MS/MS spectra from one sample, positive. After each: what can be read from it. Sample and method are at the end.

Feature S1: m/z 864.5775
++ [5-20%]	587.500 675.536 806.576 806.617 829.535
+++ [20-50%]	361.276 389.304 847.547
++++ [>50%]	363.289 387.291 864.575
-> Ion formula C48H83NO10P+; adduct and structure open. Confidence 0.97. It comes off at 5.2 min.
Annotated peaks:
m/z 361.276 C26H35N+•
m/z 363.289 C23H39O3+
m/z 389.304 C25H41O3+
m/z 587.500 C38H67O4+
m/z 675.536 C45H71O4+
m/z 829.535 C48H78O9P+ loss of H2O + NH3
m/z 847.547 C48H80O10P+ loss of NH3
m/z 864.575 precursor

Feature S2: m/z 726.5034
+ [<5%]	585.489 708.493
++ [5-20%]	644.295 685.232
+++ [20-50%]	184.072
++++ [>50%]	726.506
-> Level 4: C40H73NO8P+. It comes off at 4.8 min.
Annotated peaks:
m/z 184.072 C5H15NO4P+
m/z 585.489 C38H65O4+
m/z 708.493 C40H71NO7P+ loss of H2O
m/z 726.506 precursor

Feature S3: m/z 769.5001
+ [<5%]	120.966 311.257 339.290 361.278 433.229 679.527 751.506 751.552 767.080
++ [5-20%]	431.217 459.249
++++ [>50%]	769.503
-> No annotation. It comes off at 5.1 min.

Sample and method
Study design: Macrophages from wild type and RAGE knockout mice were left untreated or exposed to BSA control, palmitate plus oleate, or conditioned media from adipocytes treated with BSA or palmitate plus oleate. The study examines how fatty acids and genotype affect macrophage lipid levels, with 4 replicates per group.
Method: QTOF positive mode
Run type: pooled QC
Data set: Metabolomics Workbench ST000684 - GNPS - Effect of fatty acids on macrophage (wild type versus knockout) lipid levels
Keywords: Metabolomics Workbench, ST000684, MS analysis
